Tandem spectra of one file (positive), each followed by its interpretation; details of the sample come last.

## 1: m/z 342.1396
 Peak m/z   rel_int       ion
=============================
   70.065       401
   85.029      1000 C4H5O2+
   97.029       560 C5H5O2+
  127.039       792 C6H7O3+
  129.102       737
  145.050       602 C6H9O4+ loss of C6H15NO6
  165.055       231 C9H9O3+ loss of C3H15NO7
  280.118       261
  308.113       275
  326.124       551
-> Composition C12H24NO10+; not identified further. Confidence 0.99. Observed at 19 s.

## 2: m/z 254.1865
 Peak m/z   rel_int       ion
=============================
   87.044       241 C4H7O2+ loss of C9H17N3
   89.060       184
   95.060       865 C5H7N2+ loss of C8H17NO2
  112.087       864 C5H10N3+ loss of C8H14O2
  133.086       120
  160.076       124
  218.166       167 C13H20N3+ loss of 2 H2O
  236.176       586 C13H22N3O+ loss of H2O
  237.180        82
  254.187      1000 C13H24N3O2+ precursor
-> Likely formula C13H23N3O2 ([M+H]+, ion C13H24N3O2+). Confidence 0.95. Observed at 73 s.

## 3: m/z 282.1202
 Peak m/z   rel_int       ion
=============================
   70.065        98  C4H8N+
   74.060        76 C3H8NO+
   81.034        80  C5H5O+
   84.081       152 C5H10N+ loss of C6H6N4O4
  120.081       198 C8H10N+ loss of C3H6N4O4
  136.062       834 C5H6N5+ loss of C6H10O4
  137.046       441 C5H5N4O+ loss of C6H11NO3
  150.078      1000 C6H8N5+ loss of C5H8O4
  166.073       334 C6H8N5O+ loss of C5H8O3
  282.119       220 C11H16N5O4+ precursor
-> Composition C11H16N5O4+; not identified further. Confidence 0.97. Observed at 30 s.

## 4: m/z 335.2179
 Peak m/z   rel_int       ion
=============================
   84.081       851 C5H10N+
   86.097       374 C5H12N+
  154.123       235 C9H16NO+ loss of C6H15NO5
  164.107       137 C10H14NO+ loss of C5H17NO5
  173.129       140 C8H17N2O2+ loss of C7H14O4
  251.175      1000 C14H23N2O2+ loss of CH8O4
  252.179       182
  281.186       217 C15H25N2O3+ loss of 3 H2O
  317.207       224 C15H29N2O5+ loss of H2O
  335.218       188 C15H31N2O6+ precursor
-> Likely formula C15H30N2O6 ([M+H]+, ion C15H31N2O6+). Confidence 0.96. Observed at 29 s.
Candidates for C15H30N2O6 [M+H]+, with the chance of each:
- 11% CCCC(=O)NCCCCCNCC(=O)C(O)C(O)C(O)CO (in silico)
- 89% none of these

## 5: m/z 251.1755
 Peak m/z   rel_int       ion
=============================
   69.070        85 C5H9+ loss of C9H14N2O2
   72.081        73 C4H10N+ loss of C10H13NO2
   81.070        74 C6H9+ loss of C8H14N2O2
   86.097       750 C5H12N+ loss of C9H11NO2
  121.065       126 C8H9O+ loss of C6H14N2O
  149.060       206 C9H9O2+ loss of C5H14N2
  206.081       125
  234.111        85
  234.149       146 C14H20NO2+ loss of NH3
  251.175      1000 C14H23N2O2+ precursor
-> Likely formula C14H22N2O2 ([M+H]+, ion C14H23N2O2+). Confidence 0.91. Observed at 86 s.
Candidates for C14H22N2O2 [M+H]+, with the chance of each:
- 14% NCCCCCNC(=O)CCc1ccccc1O (in silico)
- 7% NCCCCCNC(=O)CCc1ccc(O)cc1 (in silico)
- 79% none of these

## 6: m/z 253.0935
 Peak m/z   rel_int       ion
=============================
   84.081        53 C5H10N+ loss of C5H3N3O4
   87.044        45 C4H7O2+ loss of C6H6N4O2
  117.055        44 C5H9O3+ loss of C5H4N4O
  120.081        29
  136.062       144
  137.046      1000 C5H5N4O+ loss of C5H8O3
  138.049        57
  208.097        58
  218.082        26
  236.092        86
-> Likely formula C10H12N4O4 ([M+H]+, ion C10H13N4O4+). Confidence 0.90. Observed at 26 s.
Candidates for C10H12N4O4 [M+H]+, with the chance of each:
- 17% Deoxyinosine, O=c1[nH]cnc2c1ncn2C1CC(O)C(CO)O1
- 3% O=c1[nH]cnc2c1ncn2C1COC(CO)C1O
- 80% none of these

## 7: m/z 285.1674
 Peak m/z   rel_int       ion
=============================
   70.065        25  C4H8N+
   72.081        21 C4H10N+
   89.060        24
  116.071       113 C5H10NO2+ loss of C6H11N5O
  133.086        23
  143.118        36 C7H15N2O+ loss of C4H6N4O2
  173.092        29 C7H13N2O3+ loss of C4H8N4
  239.148        20
  267.157        60 C11H19N6O2+ loss of H2O
  285.167      1000 C11H21N6O3+ precursor
-> Best formula C11H20N6O3 as [M+H]+; not identified further. Observed at 68 s.

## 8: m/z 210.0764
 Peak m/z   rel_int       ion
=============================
   70.065       292 C4H8N+ loss of C6H4O4
   87.044       800 C4H7O2+ loss of C6H5NO2
  101.060       236 C5H9O2+ loss of C5H3NO2
  105.034       259 C7H5O+ loss of C3H7NO3
  110.060       377 C6H8NO+ loss of C4H4O3
  126.055       506 C6H8NO2+ loss of C4H4O2
  146.060       319 C9H8NO+ loss of CH2O2 + H2O
  149.060       446 C9H9O2+ loss of CH3NO2
  164.071      1000 C9H10NO2+ loss of CH2O2
  210.076       326 C10H12NO4+ precursor
-> Likely formula C10H11NO4 ([M+H]+, ion C10H12NO4+). Confidence 0.93. Observed at 31 s.

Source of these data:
Species: Homo sapiens
Mass spectrometer: Q Exactive
Study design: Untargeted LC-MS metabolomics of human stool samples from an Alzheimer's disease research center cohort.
Material: stool
Study: U19 Stanford ADRC Samples
Keywords: metabolomics, stool samples
